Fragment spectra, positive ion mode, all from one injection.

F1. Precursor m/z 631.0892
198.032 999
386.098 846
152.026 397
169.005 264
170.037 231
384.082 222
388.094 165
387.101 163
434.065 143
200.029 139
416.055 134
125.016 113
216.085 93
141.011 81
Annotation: No annotation. It comes off at 3.0 min.

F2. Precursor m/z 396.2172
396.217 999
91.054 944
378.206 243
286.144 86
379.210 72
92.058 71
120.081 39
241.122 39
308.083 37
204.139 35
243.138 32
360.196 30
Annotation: C24H30NO4+; most likely C24H29NO4 as [M+H]+. No structure assigned. Confidence 0.99. It comes off at 3.0 min.
Candidates for C24H29NO4 [M+H]+, with the chance of each: COc1cc2c(cc1OC)C(=O)C(CC1CC[N+]([O-])(Cc3ccccc3)CC1)C2 (24%); COc1cc2c(cc1OC)C(=O)C(C(O)C1CCN(Cc3ccccc3)CC1)C2 (8%); COc1cc2c(cc1OC)C(=O)C(CC1CCN(Cc3ccccc3)CC1O)C2 (in silico) (6%); something else (62%)
Assigned peaks: 396.217 precursor; 378.206 C24H28NO3+ (loss of H2O); 286.144 C17H20NO3+ (loss of C7H10O); 241.122 C16H17O2+ (loss of C8H13NO2); 120.081 C8H10N+; 91.054 C7H7+

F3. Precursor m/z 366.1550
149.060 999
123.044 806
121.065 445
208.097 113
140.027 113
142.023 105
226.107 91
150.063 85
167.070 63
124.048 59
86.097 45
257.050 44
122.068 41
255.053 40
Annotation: C18H24NO7+; most likely C18H20O7 as [M+NH4]+. No structure assigned. Confidence 0.91. It comes off at 3.0 min.
Assigned peaks: 226.107 C11H16NO4+ (loss of C7H8O3); 208.097 C11H14NO3+ (loss of C7H10O4); 167.070 C9H11O3+ (loss of C9H13NO4); 149.060 C9H9O2+; 123.044 C7H7O2+; 121.065 C8H9O+

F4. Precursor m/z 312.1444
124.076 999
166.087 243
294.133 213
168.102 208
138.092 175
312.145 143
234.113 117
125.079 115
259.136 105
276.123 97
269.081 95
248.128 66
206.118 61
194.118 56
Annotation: Ion formula C15H22NO6+; adduct and structure open. Confidence 1.00. It comes off at 3.0 min.
Candidates for C15H21NO6 [M+H]+, with the chance of each: Domoic acid, CC(=CC=CC(C)C(=O)O)C1CNC(C(=O)O)C1CC(=O)O (14%); something else (86%)
Assigned peaks: 312.145 precursor; 294.133 C15H20NO5+ (loss of H2O); 276.123 C15H18NO4+ (loss of 2 H2O); 248.128 C14H18NO3+ (loss of CH2O2 + H2O); 234.113 C13H16NO3+ (loss of C2H6O3); 206.118 C12H16NO2+ (loss of C3H6O4); 194.118 C11H16NO2+ (loss of C4H6O4); 168.102 C9H14NO2+ (loss of C6H8O4); 166.087 C9H12NO2+ (loss of C6H10O4); 138.092 C8H12NO+ (loss of C7H10O5); 124.076 C7H10NO+ (loss of C8H12O5)

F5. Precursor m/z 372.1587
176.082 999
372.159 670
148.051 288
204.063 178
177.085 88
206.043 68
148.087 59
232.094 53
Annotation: [M+H]+ of C19H22ClN5O: Trazodone, O=c1n(CCCN2CCN(c3cccc(Cl)c3)CC2)nc2ccccn12. Confidence 0.98. It comes off at 3.1 min.
Candidates for C19H22ClN5O [M+H]+, with the chance of each: Trazodone, O=c1n(CCCN2CCN(c3cccc(Cl)c3)CC2)nc2ccccn12 (98%); something else (2%)
Assigned peaks: 372.159 precursor; 176.082 C9H10N3O+ (*CCCn1nc2ccccn2c1=O); 148.087 C8H10N3+; 148.051 C7H6N3O+ (*Cn1nc2ccccn2c1=O)

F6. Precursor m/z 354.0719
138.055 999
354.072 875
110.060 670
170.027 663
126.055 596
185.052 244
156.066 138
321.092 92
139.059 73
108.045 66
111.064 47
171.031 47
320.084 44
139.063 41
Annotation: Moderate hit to 4'-O-Demethyl pantoprazole sulfide, c1(SCc2[nH]ccc(=O)c2OC)nc2ccc(OC(F)F)cc2[nH]1; C15H13F2N3O3S as [M+H]+. The formula is firmer than the structure. It comes off at 3.2 min.
Assigned peaks: 354.072 precursor; 320.084 C15H12F2N3O3+ (loss of H2S); 185.052 C8H7F2N2O+ (loss of C7H7NO2S); 170.027 C7H8NO2S+ (loss of C8H6F2N2O); 126.055 C6H8NO2+; 110.060 C6H8NO+; 108.045 C6H6NO+

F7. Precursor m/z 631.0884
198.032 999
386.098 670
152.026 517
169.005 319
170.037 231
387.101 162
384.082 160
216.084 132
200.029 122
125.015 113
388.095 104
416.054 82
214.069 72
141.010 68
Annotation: Unknown. It comes off at 3.3 min.

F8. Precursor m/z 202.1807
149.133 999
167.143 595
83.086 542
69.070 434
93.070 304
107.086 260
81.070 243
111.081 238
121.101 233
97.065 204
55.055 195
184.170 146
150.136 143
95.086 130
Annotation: Ion formula C11H24NO2+; adduct and structure open. Confidence 1.00. It comes off at 3.3 min.
Assigned peaks: 184.170 C11H22NO+ (loss of H2O); 167.143 C11H19O+ (loss of H2O + NH3); 149.133 C11H17+ (loss of 2 H2O + NH3); 121.101 C9H13+ (loss of C2H11NO2); 111.081 C7H11O+ (loss of C4H13NO); 107.086 C8H11+ (loss of C3H13NO2); 97.065 C6H9O+ (loss of C5H15NO); 95.086 C7H11+ (loss of C4H13NO2); 93.070 C7H9+ (loss of C4H15NO2); 83.086 C6H11+ (loss of C5H13NO2); 81.070 C6H9+ (loss of C5H15NO2); 69.070 C5H9+ (loss of C6H15NO2); 55.055 C4H7+ (loss of C7H17NO2)

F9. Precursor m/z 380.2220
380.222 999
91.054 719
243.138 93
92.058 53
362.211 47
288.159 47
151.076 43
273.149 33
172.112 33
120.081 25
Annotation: [M+H]+ of donepezil (C24H29NO3); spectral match. c1(OC)cc2c(cc1OC)C(=O)C(CC1CCN(Cc3ccccc3)CC1)C2. It comes off at 3.3 min.
Assigned peaks: 380.222 precursor; 362.211 C24H28NO2+ (loss of H2O); 288.159 C17H22NO3+ (*N1CCC(CC2Cc3cc(OC)c(OC)cc3C2=O)CC1); 273.149 C17H21O3+ (loss of C7H9N); 243.138 C16H19O2+ (loss of C8H11NO); 172.112 C12H14N+; 151.076 C9H11O2+; 120.081 C8H10N+; 91.054 C7H7+ benzyl/tropylium

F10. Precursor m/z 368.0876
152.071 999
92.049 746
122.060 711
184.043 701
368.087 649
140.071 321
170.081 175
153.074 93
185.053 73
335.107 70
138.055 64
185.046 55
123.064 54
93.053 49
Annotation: C16H15F2N3O3S, seen as [M+H]+. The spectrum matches Pantoprazole sulfide, O(c1ccc2[nH]c(SCc3nccc(OC)c3OC)nc2c1)C(F)F (MSI level 2). It comes off at 3.3 min.
Assigned peaks: 368.087 precursor; 185.053 C8H7F2N2O+ (*c1nc2cc(OC(F)F)ccc2[nH]1); 184.043 C8H10NO2S+ (*SCc1nccc(OC)c1OC); 152.071 C8H10NO2+ (*Cc1nccc(OC)c1OC); 138.055 C7H8NO2+ (*c1nccc(OC)c1OC); 122.060 C7H8NO+; 92.049 C6H6N+

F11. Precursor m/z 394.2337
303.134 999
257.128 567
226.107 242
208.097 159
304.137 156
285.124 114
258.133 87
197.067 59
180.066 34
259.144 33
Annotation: Unassigned. It comes off at 3.4 min.

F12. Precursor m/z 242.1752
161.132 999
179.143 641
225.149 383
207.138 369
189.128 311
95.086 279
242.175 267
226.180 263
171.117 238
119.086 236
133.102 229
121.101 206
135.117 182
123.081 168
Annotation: Ion formula C13H24NO3+; adduct and structure open. Confidence 0.99. It comes off at 3.5 min.
Assigned peaks: 242.175 precursor; 225.149 C13H21O3+ (loss of NH3); 207.138 C13H19O2+ (loss of H2O + NH3); 189.128 C13H17O+ (loss of 2 H2O + NH3); 179.143 C12H19O+ (loss of CH5NO2); 171.117 C13H15+ (loss of H9NO3); 161.132 C12H17+ (loss of CH7NO3); 135.117 C10H15+ (loss of C3H9NO3); 133.102 C10H13+ (loss of C3H11NO3); 123.081 C8H11O+ (loss of C5H13NO2); 121.101 C9H13+ (loss of C4H11NO3); 119.086 C9H11+ (loss of C4H13NO3); 95.086 C7H11+ (loss of C6H13NO3)

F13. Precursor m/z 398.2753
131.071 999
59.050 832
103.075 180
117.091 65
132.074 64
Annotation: C18H40NO8+; most likely C18H36O8 as [M+NH4]+. No structure assigned. Confidence 0.99. It comes off at 3.5 min.
Candidates for C18H36O8 [M+NH4]+, with the chance of each: CC(O)COC(C)COC(C)COC(C)COC(C)COC(C)C(=O)O (in silico) (20%); CC(O)COC(C)COC(C)COC(C)C(=O)OC(C)COC(C)CO (3%); something else (77%)
Assigned peaks: 131.071 C6H11O3+; 117.091 C6H13O2+; 103.075 C5H11O2+; 59.050 C3H7O+

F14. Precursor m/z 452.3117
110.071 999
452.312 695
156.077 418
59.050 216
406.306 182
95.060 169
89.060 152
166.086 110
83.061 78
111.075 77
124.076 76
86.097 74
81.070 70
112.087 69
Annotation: C24H42N3O5+; most likely C24H41N3O5 as [M+H]+. No structure assigned. Confidence 0.82. It comes off at 3.5 min.
Candidates for C24H41N3O5 [M+H]+, with the chance of each: O=C(O)CCCCCCCCCCCCCCCCC(=O)NC(Cc1cnc[nH]1)C(=O)O (in silico) (11%); something else (89%)
Assigned peaks: 452.312 precursor; 406.306 C23H40N3O3+ (loss of CH2O2); 166.086 C9H12NO2+; 156.077 C6H10N3O2+; 124.076 C7H10NO+; 112.087 C5H10N3+; 110.071 C5H8N3+; 95.060 C5H7N2+; 86.097 C5H12N+; 83.061 C4H7N2+; 81.070 C6H9+; 59.050 C3H7O+

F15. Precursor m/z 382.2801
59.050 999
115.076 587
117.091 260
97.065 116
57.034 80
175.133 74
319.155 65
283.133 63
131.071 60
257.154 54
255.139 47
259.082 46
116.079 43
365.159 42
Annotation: C18H40NO7+; most likely C18H36O7 as [M+NH4]+. No structure assigned. Confidence 0.94. It comes off at 3.5 min.
Assigned peaks: 175.133 C9H19O3+; 131.071 C6H11O3+; 117.091 C6H13O2+; 115.076 C6H11O2+; 97.065 C6H9O+; 59.050 C3H7O+; 57.034 C3H5O+

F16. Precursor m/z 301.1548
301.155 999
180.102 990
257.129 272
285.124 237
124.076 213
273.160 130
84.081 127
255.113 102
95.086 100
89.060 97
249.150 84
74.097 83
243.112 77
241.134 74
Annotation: Ion formula C17H21N2O3+; adduct and structure open. May be an in-source fragment. Confidence 0.95. It comes off at 3.6 min.
Assigned peaks: 301.155 precursor; 285.124 C16H17N2O3+ (loss of CH4); 273.160 C16H21N2O2+ (loss of CO); 257.129 C15H17N2O2+ (loss of C2H4O); 255.113 C15H15N2O2+ (loss of C2H6O); 241.134 C15H17N2O+ (loss of C2H4O2); 180.102 C10H14NO2+ (loss of C7H7NO); 124.076 C7H10NO+ (loss of C10H11NO2); 95.086 C7H11+; 84.081 C5H10N+; 74.097 C4H12N+

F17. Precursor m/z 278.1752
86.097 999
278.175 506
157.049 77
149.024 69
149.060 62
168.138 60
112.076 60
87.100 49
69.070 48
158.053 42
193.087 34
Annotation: Ion formula C16H24NO3+; adduct and structure open. Confidence 1.00. It comes off at 3.7 min.
Assigned peaks: 278.175 precursor; 168.138 C10H18NO+ (loss of C6H6O2); 149.060 C9H9O2+ (loss of C7H15NO); 149.024 C8H5O3+ (loss of C8H19N); 112.076 C6H10NO+ (loss of C10H14O2); 86.097 C5H12N+ (loss of C11H12O3); 69.070 C5H9+

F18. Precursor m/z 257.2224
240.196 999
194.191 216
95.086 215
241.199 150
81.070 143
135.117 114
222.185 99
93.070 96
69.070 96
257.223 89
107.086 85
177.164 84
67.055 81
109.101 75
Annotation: C14H29N2O2+; most likely C14H28N2O2 as [M+H]+. No structure assigned. Class: Fatty Acyls. Confidence 0.76. It comes off at 3.7 min.
Candidates, with the chance of each: tetradecanediamide, NC(=O)CCCCCCCCCCCCC(N)=O as [M+H]+ (44%); 13-cyanotridecanoic acid, N#CCCCCCCCCCCCCC(=O)O as [M+NH4]+ (7%); something else (49%)
Assigned peaks: 257.223 precursor; 240.196 C14H26NO2+ (loss of NH3); 222.185 C14H24NO+ (loss of H2O + NH3); 194.191 C13H24N+ (loss of CH5NO2); 177.164 C13H21+ (loss of CH8N2O2); 135.117 C10H15+ (loss of C4H14N2O2); 109.101 C8H13+ (loss of C6H16N2O2); 107.086 C8H11+ (loss of C6H18N2O2); 95.086 C7H11+ (loss of C7H18N2O2); 93.070 C7H9+ (loss of C7H20N2O2); 81.070 C6H9+ (loss of C8H20N2O2); 69.070 C5H9+ (loss of C9H20N2O2); 67.055 C5H7+ (loss of C9H22N2O2)

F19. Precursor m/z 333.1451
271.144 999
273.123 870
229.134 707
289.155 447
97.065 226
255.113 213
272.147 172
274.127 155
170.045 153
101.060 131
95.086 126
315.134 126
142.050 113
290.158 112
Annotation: C17H21N2O5+; most likely C17H20N2O5 as [M+H]+. No structure assigned. Confidence 0.95. It comes off at 3.7 min.
Candidates for C17H20N2O5 [M+H]+, with the chance of each: CCC1=C(C)C(=O)NC1=Cc1[nH]c(C(=O)O)c(CCC(=O)O)c1C (11%); something else (89%)
Assigned peaks: 315.134 C17H19N2O4+ (loss of H2O); 289.155 C16H21N2O3+ (loss of CO2); 273.123 C15H17N2O3+ (loss of C2H4O2); 271.144 C16H19N2O2+ (loss of CH2O3); 255.113 C15H15N2O2+ (loss of C2H6O3); 229.134 C14H17N2O+ (loss of C3H4O4); 170.045 C7H8NO4+ (loss of C10H13NO); 142.050 C6H8NO3+ (loss of C11H13NO2); 101.060 C5H9O2+; 97.065 C6H9O+; 95.086 C7H11+

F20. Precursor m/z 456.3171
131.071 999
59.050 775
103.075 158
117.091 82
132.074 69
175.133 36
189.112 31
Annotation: C21H46NO9+; most likely C21H42O9 as [M+NH4]+. No structure assigned. Confidence 0.99. It comes off at 3.8 min.
Candidates for C21H42O9 [M+NH4]+, with the chance of each: CC(O)COC(C)COC(C)COC(C)COC(C)COC(C)COC(C)C(=O)O (in silico) (15%); CC(O)COC(C)COC(C)COC(C)COC(C)COC(C)COCCC(=O)O (5%); something else (80%)
Assigned peaks: 131.071 C6H11O3+; 117.091 C6H13O2+; 103.075 C5H11O2+; 59.050 C3H7O+

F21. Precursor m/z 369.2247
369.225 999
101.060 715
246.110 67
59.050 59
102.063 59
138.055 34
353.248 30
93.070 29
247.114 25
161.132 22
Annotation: C18H34NaO6+; most likely C18H34O6 as [M+Na]+. No structure assigned. Another ion of the same compound would help confirm this. Confidence 0.92. It comes off at 3.8 min.
Assigned peaks: 369.225 precursor; 101.060 C5H9O2+; 93.070 C7H9+; 59.050 C3H7O+

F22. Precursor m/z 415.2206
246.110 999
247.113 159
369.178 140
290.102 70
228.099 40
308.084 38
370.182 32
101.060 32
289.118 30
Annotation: No confident match or formula. It comes off at 3.8 min.

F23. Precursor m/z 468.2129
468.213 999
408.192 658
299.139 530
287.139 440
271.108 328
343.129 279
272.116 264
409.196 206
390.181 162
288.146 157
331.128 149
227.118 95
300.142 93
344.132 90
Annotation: C25H30N3O6+; most likely C25H29N3O6 as [M+H]+. No structure assigned. Confidence 0.93. It comes off at 3.8 min.
Assigned peaks: 468.213 precursor; 408.192 C23H26N3O4+ (loss of C2H4O2); 390.181 C23H24N3O3+ (loss of C2H6O3); 343.129 C18H19N2O5+ (loss of C7H11NO); 331.128 C17H19N2O5+ (loss of C8H11NO); 299.139 C17H19N2O3+ (loss of C8H11NO3); 287.139 C16H19N2O3+ (loss of C9H11NO3); 272.116 C15H16N2O3+•; 271.108 C15H15N2O3+ (loss of C10H15NO3); 227.118 C14H15N2O+

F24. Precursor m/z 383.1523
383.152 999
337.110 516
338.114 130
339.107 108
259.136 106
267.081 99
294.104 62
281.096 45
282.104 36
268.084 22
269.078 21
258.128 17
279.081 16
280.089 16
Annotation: C22H24ClN2O2+; most likely C22H23ClN2O2 as [M+H]+. No structure assigned. Confidence 1.00. It comes off at 3.9 min.
Assigned peaks: 383.152 precursor; 337.110 C20H18ClN2O+ (loss of C2H6O); 294.104 C19H17ClN+ (loss of C3H7NO2); 282.104 C18H17ClN+ (loss of C4H7NO2); 267.081 C17H14ClN+•; 259.136 C19H17N+•

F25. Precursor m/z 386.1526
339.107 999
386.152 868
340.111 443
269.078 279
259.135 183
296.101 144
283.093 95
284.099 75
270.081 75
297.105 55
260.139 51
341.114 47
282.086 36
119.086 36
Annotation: No confident match or formula. It comes off at 4.0 min.

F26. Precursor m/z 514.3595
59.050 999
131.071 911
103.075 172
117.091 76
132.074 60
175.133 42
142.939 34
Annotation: C24H52NO10+; most likely C24H48O10 as [M+NH4]+. No structure assigned. Confidence 0.98. It comes off at 4.0 min.
Candidates for C24H48O10 [M+NH4]+, with the chance of each: CC(O)COC(C)COC(C)COC(C)COC(C)COC(C)COC(C)COC(C)C(=O)O (in silico) (16%); CC(O)COC(C)COC(C)COC(C)C(=O)OC(C)COC(C)COC(C)COC(C)CO (8%); CC(O)COC(C)COC(C)COC(C)COC(C)COC(C)COC(C)COCCC(=O)O (4%); something else (72%)
Assigned peaks: 175.133 C9H19O3+; 131.071 C6H11O3+; 117.091 C6H13O2+; 103.075 C5H11O2+; 59.050 C3H7O+

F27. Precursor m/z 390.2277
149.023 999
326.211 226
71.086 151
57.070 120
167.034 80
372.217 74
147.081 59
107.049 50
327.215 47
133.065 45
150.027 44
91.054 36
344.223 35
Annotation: Ion formula C22H32NO5+; adduct and structure open. Confidence 0.99. It comes off at 4.1 min.
Assigned peaks: 372.217 C22H30NO4+ (loss of H2O); 326.211 C21H28NO2+ (loss of CH2O2 + H2O); 167.034 C8H7O4+; 149.023 C8H5O3+; 147.081 C10H11O+; 133.065 C9H9O+; 107.049 C7H7O+; 71.086 C5H11+; 57.070 C4H9+

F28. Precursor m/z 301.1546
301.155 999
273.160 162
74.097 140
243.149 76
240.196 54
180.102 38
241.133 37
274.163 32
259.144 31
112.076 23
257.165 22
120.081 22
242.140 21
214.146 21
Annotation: Ion formula C17H21N2O3+; adduct and structure open. Confidence 0.92. It comes off at 4.1 min.
Assigned peaks: 301.155 precursor; 273.160 C16H21N2O2+ (loss of CO); 259.144 C15H19N2O2+ (loss of C2H2O); 257.165 C16H21N2O+ (loss of CO2); 243.149 C15H19N2O+ (loss of C2H2O2); 241.133 C15H17N2O+ (loss of C2H4O2); 214.146 C14H18N2+•; 180.102 C10H14NO2+ (loss of C7H7NO); 120.081 C8H10N+ (loss of C9H11NO3); 112.076 C6H10NO+ (loss of C11H11NO2); 74.097 C4H12N+

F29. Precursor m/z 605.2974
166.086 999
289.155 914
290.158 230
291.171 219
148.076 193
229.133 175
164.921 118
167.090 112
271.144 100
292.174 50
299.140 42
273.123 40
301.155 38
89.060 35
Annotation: Ion formula C33H41N4O7+; adduct and structure open. Confidence 0.92. It comes off at 4.1 min.
Assigned peaks: 299.140 C17H19N2O3+; 291.171 C16H23N2O3+; 289.155 C16H21N2O3+; 271.144 C16H19N2O2+; 229.133 C14H17N2O+; 166.086 C9H12NO2+; 148.076 C9H10NO+

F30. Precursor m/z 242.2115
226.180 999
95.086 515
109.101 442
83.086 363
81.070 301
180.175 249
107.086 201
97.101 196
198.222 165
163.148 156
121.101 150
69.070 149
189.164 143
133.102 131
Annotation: Ion formula C14H28NO2+; adduct and structure open. Confidence 1.00. It comes off at 4.2 min.
Assigned peaks: 226.180 C13H24NO2+ (loss of CH4); 198.222 C13H28N+ (loss of CO2); 189.164 C14H21+ (loss of 2 H2O + NH3); 180.175 C12H22N+ (loss of C2H6O2); 163.148 C12H19+ (loss of C2H9NO2); 133.102 C10H13+ (loss of C4H15NO2); 121.101 C9H13+ (loss of C5H15NO2); 109.101 C8H13+ (loss of C6H15NO2); 107.086 C8H11+ (loss of C6H17NO2); 97.101 C7H13+ (loss of C7H15NO2); 95.086 C7H11+ (loss of C7H17NO2); 83.086 C6H11+ (loss of C8H17NO2); 81.070 C6H9+ (loss of C8H19NO2); 69.070 C5H9+ (loss of C9H19NO2)
